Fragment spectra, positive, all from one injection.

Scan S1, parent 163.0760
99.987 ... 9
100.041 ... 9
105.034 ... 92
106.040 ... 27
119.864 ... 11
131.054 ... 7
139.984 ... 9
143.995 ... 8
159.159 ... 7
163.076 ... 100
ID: Composition C10H11O2+; not identified further. Possibly formed in the source. Confidence 0.98. It comes off at 5.3 min.

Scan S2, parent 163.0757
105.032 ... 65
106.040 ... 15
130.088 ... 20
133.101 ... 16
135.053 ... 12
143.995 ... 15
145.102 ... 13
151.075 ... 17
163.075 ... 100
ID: Ion C10H11O2+, likely [M+H]+ of C10H10O2; structure open. Confidence 0.95. It comes off at 7.2 min.
Chance of each structure for C10H10O2 [M+H]+: Benzoylacetone, CC(=O)CC(=O)c1ccccc1: 0.24 | Allyl benzoate, C=CCOC(=O)c1ccccc1: 0.12 | 1-(7-methoxycyclohepta-1,3,4,6-tetraen-1-yl)ethanone, COC1=CC=C=CC=C1C(C)=O: 0.11 | not listed: 0.53

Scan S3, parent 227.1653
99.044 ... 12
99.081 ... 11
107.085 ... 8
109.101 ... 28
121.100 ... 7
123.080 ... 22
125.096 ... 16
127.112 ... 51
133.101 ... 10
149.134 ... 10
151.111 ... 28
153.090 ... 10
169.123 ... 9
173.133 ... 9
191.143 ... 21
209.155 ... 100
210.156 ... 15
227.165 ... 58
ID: Composition C13H23O3+; not identified further. Confidence 1.00. It comes off at 3.1 min.

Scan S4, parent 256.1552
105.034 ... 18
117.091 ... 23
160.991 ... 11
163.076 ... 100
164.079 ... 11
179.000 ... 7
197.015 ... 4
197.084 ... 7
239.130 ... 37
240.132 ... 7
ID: Ion C13H22NO4+, likely [M+NH4]+ of C13H18O4; structure open. Likely class: Benzene and substituted derivatives. Confidence 0.98. It comes off at 4.2 min.
Chance of each structure for C13H18O4 [M+NH4]+: 1-(2-hydroxypropoxy)propan-2-yl benzoate, CC(O)COCC(C)OC(=O)c1ccccc1: 0.28 | 1-(1-hydroxypropan-2-yloxy)propan-2-yl benzoate, CC(CO)OCC(C)OC(=O)c1ccccc1: 0.09 | 2-(2-hydroxypropoxy)propyl benzoate, CC(O)COC(C)COC(=O)c1ccccc1: 0.07 | 2-(1-hydroxypropan-2-yloxy)propyl benzoate, CC(CO)OC(C)COC(=O)c1ccccc1: 0.03 | not listed: 0.53

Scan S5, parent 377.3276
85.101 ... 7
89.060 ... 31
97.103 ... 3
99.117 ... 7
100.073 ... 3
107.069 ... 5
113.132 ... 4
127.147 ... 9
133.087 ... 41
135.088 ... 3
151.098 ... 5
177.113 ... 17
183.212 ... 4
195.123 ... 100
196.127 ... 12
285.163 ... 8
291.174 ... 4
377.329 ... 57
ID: Ion C21H45O5+, likely [M+H]+ of C21H44O5; structure open. Likely class: Organooxygen compounds. Confidence 0.95. It comes off at 7.0 min.
Chance of each structure for C21H44O5 [M+H]+: 2-[2-[2-(2-tridecoxyethoxy)ethoxy]ethoxy]ethanol, CCCCCCCCCCCCCOCCOCCOCCOCCO: 0.43 | 2-[2-[2-[2-(11-methyldodecoxy)ethoxy]ethoxy]ethoxy]ethanol, CC(C)CCCCCCCCCCOCCOCCOCCOCCO: 0.05 | not listed: 0.52

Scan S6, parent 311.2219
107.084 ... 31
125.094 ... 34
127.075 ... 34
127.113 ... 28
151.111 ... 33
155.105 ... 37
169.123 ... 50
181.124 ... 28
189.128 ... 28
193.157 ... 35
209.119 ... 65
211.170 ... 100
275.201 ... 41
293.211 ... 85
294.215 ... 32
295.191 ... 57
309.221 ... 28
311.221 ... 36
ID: Composition C18H31O4+; not identified further. Confidence 0.95. It comes off at 3.9 min.

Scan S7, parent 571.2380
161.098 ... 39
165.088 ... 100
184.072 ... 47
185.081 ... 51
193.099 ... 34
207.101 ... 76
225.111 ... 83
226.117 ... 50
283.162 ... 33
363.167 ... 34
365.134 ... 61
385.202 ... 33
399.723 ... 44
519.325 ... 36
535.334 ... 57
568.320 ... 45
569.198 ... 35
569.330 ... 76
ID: Unknown. It comes off at 3.8 min.

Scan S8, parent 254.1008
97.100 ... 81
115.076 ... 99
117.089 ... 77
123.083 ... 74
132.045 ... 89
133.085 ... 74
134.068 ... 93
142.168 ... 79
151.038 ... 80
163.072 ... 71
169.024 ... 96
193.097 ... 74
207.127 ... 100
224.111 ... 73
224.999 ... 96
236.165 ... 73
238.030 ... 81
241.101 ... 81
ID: Unknown. It comes off at 1.2 min.

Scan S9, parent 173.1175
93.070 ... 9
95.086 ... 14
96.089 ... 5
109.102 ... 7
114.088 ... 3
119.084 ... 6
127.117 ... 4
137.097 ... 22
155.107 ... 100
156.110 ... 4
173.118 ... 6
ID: Ion C9H17O3+, likely [M+H]+ of C9H16O3; structure open. Confidence 0.94. It comes off at 3.8 min.
Chance of each structure for C9H16O3 [M+H]+: 4-oxononanoic acid, CCCCCC(=O)CCC(=O)O: 0.20 | 6-(2-hydroxybutyl)oxan-2-one, CCC(O)CC1CCCC(=O)O1: 0.06 | not listed: 0.74

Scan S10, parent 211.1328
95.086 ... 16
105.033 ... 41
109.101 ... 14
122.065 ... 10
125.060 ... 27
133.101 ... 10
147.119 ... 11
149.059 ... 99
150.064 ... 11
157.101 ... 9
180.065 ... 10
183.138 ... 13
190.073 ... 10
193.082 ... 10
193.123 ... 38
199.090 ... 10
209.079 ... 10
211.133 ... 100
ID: Composition C12H19O3+; not identified further. Confidence 0.96. It comes off at 2.9 min.

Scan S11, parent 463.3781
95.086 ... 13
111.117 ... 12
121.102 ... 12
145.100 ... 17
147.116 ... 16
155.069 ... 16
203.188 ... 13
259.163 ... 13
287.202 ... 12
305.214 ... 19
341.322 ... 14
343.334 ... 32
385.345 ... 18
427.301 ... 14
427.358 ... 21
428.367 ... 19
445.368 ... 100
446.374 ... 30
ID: Tentative composition C29H51O4+. Confidence 0.81. It comes off at 8.0 min.

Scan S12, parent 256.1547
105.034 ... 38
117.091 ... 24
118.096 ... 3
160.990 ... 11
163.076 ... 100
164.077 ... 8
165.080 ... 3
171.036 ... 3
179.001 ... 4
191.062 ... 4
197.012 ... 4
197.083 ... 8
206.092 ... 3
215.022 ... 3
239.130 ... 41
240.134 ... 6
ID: Ion C13H22NO4+, likely [M+NH4]+ of C13H18O4; structure open. Likely class: Benzene and substituted derivatives. Confidence 0.97. It comes off at 4.3 min.
Chance of each structure for C13H18O4 [M+NH4]+: 1-(2-hydroxypropoxy)propan-2-yl benzoate, CC(O)COCC(C)OC(=O)c1ccccc1: 0.28 | 1-(1-hydroxypropan-2-yloxy)propan-2-yl benzoate, CC(CO)OCC(C)OC(=O)c1ccccc1: 0.09 | 2-(2-hydroxypropoxy)propyl benzoate, CC(O)COC(C)COC(=O)c1ccccc1: 0.07 | 2-(1-hydroxypropan-2-yloxy)propyl benzoate, CC(CO)OC(C)COC(=O)c1ccccc1: 0.03 | not listed: 0.53

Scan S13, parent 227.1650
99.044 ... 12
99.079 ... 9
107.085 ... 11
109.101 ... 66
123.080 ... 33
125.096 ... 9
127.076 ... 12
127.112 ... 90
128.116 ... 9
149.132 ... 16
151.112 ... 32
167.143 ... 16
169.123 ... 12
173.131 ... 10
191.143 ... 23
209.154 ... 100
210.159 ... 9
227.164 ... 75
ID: Ion C13H23O3+, likely [M+H]+ of C13H22O3; structure open. Confidence 0.90. It comes off at 3.1 min.
Chance of each structure for C13H22O3 [M+H]+: 6,6-dimethyl-2,5,10-undecanetrione, CC(=O)CCCC(C)(C)C(=O)CCC(C)=O: 0.19 | not listed: 0.81

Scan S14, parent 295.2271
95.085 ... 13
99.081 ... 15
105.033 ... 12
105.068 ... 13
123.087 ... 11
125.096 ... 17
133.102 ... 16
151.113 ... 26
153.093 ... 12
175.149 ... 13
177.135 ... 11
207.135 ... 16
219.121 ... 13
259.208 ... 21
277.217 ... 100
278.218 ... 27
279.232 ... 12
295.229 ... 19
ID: Composition C18H31O3+; not identified further. Confidence 0.99. It comes off at 6.3 min.

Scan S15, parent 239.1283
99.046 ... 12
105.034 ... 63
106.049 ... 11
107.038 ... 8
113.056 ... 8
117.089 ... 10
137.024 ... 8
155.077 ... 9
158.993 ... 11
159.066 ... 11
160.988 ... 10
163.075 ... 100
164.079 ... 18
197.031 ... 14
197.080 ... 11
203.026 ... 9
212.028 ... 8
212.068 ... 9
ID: Ion C13H19O4+, likely [M+H]+ of C13H18O4; structure open. Likely class: Benzene and substituted derivatives. Confidence 0.91. It comes off at 0.9 min.
Chance of each structure for C13H18O4 [M+H]+: 1-(2-hydroxypropoxy)propan-2-yl benzoate, CC(O)COCC(C)OC(=O)c1ccccc1: 0.37 | not listed: 0.63

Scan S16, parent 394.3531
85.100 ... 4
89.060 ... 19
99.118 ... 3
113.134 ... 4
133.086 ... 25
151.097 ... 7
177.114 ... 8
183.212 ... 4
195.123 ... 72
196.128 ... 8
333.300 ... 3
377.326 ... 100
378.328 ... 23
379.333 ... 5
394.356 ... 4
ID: Ion C21H48NO5+, likely [M+NH4]+ of C21H44O5; structure open. Likely class: Organooxygen compounds. Confidence 0.90. It comes off at 7.0 min.
Chance of each structure for C21H44O5 [M+NH4]+: 2-[2-[2-(2-tridecoxyethoxy)ethoxy]ethoxy]ethanol, CCCCCCCCCCCCCOCCOCCOCCOCCO: 0.25 | 2-[2-[2-[2-(11-methyldodecoxy)ethoxy]ethoxy]ethoxy]ethanol, CC(C)CCCCCCCCCCOCCOCCOCCOCCO: 0.03 | not listed: 0.72

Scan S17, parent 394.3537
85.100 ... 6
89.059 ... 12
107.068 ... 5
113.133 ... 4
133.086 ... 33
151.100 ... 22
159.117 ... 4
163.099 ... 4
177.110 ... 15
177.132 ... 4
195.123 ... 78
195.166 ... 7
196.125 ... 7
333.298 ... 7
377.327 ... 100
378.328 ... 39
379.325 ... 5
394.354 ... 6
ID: Ion C21H48NO5+, likely [M+NH4]+ of C21H44O5; structure open. Likely class: Organooxygen compounds. Confidence 0.96. It comes off at 7.0 min.
Chance of each structure for C21H44O5 [M+NH4]+: 2-[2-[2-(2-tridecoxyethoxy)ethoxy]ethoxy]ethanol, CCCCCCCCCCCCCOCCOCCOCCOCCO: 0.24 | 2-[2-[2-[2-(11-methyldodecoxy)ethoxy]ethoxy]ethoxy]ethanol, CC(C)CCCCCCCCCCOCCOCCOCCOCCO: 0.10 | CCCCCCCCCC(C)CCOCCOCCOCCOCCO (in silico): 0.03 | not listed: 0.63

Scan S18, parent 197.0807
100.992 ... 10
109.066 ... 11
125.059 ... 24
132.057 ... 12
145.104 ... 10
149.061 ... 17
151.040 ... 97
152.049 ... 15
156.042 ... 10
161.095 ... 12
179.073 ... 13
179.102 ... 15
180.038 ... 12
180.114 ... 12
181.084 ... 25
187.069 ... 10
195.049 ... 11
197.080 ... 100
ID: Composition C10H13O4+; not identified further. Confidence 0.95. It comes off at 2.3 min.

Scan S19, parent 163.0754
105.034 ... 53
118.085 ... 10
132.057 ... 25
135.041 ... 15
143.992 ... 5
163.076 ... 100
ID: Composition C10H11O2+; not identified further. Possibly formed in the source. Confidence 1.00. It comes off at 7.2 min.

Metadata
Organism or sample type: Homo sapiens
MS platform: maXis (Bruker Daltonics maXis series)
Preparation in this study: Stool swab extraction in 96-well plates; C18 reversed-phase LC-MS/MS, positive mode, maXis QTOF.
Material: human stool
Study: High/Low Biomass Swab/Extraction Study - C18-LC-MS/MS - Positive polarity
MassIVE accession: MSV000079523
